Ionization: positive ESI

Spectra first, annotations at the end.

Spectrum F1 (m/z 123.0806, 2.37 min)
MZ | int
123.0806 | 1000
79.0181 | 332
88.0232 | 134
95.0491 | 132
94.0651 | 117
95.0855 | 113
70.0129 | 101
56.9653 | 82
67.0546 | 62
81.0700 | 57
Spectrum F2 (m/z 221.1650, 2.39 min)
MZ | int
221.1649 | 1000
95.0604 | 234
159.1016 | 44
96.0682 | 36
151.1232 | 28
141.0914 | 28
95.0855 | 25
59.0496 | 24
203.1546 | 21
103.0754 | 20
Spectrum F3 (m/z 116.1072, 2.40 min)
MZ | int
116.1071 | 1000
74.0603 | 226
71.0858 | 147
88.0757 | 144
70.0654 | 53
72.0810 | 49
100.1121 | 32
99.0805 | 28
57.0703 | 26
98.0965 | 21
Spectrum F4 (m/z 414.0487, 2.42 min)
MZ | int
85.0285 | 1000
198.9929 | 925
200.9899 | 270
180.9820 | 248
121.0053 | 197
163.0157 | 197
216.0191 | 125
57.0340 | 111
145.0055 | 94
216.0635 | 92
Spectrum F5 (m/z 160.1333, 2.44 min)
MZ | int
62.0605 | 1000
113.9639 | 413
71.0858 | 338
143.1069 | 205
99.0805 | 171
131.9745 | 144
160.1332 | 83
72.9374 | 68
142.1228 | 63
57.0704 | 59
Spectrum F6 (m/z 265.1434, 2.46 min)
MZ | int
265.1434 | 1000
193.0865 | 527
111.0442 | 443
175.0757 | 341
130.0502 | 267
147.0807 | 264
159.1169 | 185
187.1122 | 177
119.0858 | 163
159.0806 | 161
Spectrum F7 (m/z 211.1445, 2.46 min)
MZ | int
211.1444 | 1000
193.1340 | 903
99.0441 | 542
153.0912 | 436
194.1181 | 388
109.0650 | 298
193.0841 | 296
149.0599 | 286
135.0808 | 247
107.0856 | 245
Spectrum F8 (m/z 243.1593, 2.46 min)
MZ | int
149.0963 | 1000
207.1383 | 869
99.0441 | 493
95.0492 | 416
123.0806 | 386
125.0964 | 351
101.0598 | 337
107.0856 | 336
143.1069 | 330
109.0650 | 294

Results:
F1 (123.0806): C8H11O+; most likely C8H10O as [M+H]+. No structure assigned. Confidence 0.93.
Annotated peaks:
  m/z 67.0546 C5H7+ (C3H4O lost)
  m/z 79.0181 C5H3O+ (C3H8 lost)
  m/z 81.0700 C6H9+ (C2H2O lost)
  m/z 95.0491 C6H7O+ (C2H4 lost)
  m/z 95.0855 C7H11+ (CO lost)
  m/z 123.0806 C8H11O+ (precursor)
F2 (221.1650): C13H21N2O+; most likely C13H20N2O as [M+H]+. No structure assigned. Confidence 0.89.
Annotated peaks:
  m/z 59.0496 C3H7O+
  m/z 95.0604 C5H7N2+
  m/z 95.0855 C7H11+
  m/z 151.1232 C9H15N2+ (C4H6O lost)
  m/z 203.1546 C13H19N2+ (H2O lost)
  m/z 221.1649 C13H21N2O+ (precursor)
F3 (116.1072): Ion formula C6H14NO+; adduct and structure open. Likely class: Fatty Acyls. Confidence 1.00.
Annotated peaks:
  m/z 57.0703 C4H9+ (C2H5NO lost)
  m/z 70.0654 C4H8N+ (C2H6O lost)
  m/z 71.0858 C5H11+ (CH3NO lost)
  m/z 72.0810 C4H10N+ (C2H4O lost)
  m/z 74.0603 C3H8NO+ (C3H6 lost)
  m/z 88.0757 C4H10NO+ (C2H4 lost)
  m/z 98.0965 C6H12N+ (H2O lost)
  m/z 99.0805 C6H11O+ (NH3 lost)
  m/z 116.1071 C6H14NO+ (precursor)
F4 (414.0487): Ion formula C12H23Cl3NO8+; adduct and structure open. Likely class: Organooxygen compounds.
Annotated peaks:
  m/z 57.0340 C3H5O+
  m/z 85.0285 C4H5O2+
  m/z 121.0053 C4H6ClO2+
  m/z 145.0055 C6H6ClO2+
  m/z 163.0157 C6H8ClO3+
  m/z 180.9820 C6H7Cl2O2+
  m/z 198.9929 C6H9Cl2O3+
  m/z 216.0191 C6H12Cl2NO3+
  m/z 216.0635 C6H15ClNO5+
F5 (160.1333): Ion formula C8H18NO2+; adduct and structure open. Likely class: Organonitrogen compounds.
Annotated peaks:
  m/z 57.0704 C4H9+
  m/z 62.0605 C2H8NO+ (C6H10O lost)
  m/z 71.0858 C5H11+ (C3H7NO2 lost)
  m/z 99.0805 C6H11O+ (C2H7NO lost)
  m/z 142.1228 C8H16NO+ (H2O lost)
  m/z 143.1069 C8H15O2+ (NH3 lost)
  m/z 160.1332 C8H18NO2+ (precursor)
F6 (265.1434): Ion formula C15H21O4+; adduct and structure open. Confidence 1.00.
Annotated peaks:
  m/z 111.0442 C6H7O2+
  m/z 119.0858 C9H11+
  m/z 147.0807 C10H11O+
  m/z 159.0806 C11H11O+
  m/z 159.1169 C12H15+
  m/z 175.0757 C11H11O2+ (C4H10O2 lost)
  m/z 187.1122 C13H15O+ (C2H6O3 lost)
  m/z 193.0865 C11H13O3+ (C4H8O lost)
  m/z 265.1434 C15H21O4+ (precursor)
F7 (211.1445): Ion formula C11H19N2O2+; adduct and structure open. Confidence 1.00.
Chance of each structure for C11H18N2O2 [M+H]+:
  Cyclo(proline-leucine), CC(C)CC1NC(=O)C2CCCN2C1=O, p=0.17
  none of these, p=0.83
Annotated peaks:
  m/z 99.0441 C5H7O2+
  m/z 107.0856 C8H11+
  m/z 109.0650 C7H9O+
  m/z 135.0808 C9H11O+ (C2H8N2O lost)
  m/z 153.0912 C9H13O2+ (C2H6N2 lost)
  m/z 193.1340 C11H17N2O+ (H2O lost)
  m/z 194.1181 C11H16NO2+ (NH3 lost)
  m/z 211.1444 C11H19N2O2+ (precursor)
F8 (243.1593): Formula only (level 4): C13H22O4, [M+H]+.
Annotated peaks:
  m/z 95.0492 C6H7O+
  m/z 99.0441 C5H7O2+
  m/z 101.0598 C5H9O2+
  m/z 107.0856 C8H11+
  m/z 109.0650 C7H9O+
  m/z 123.0806 C8H11O+
  m/z 125.0964 C8H13O+
  m/z 143.1069 C8H15O2+
  m/z 149.0963 C10H13O+ (C3H10O3 lost)
  m/z 207.1383 C13H19O2+ (2 H2O lost)
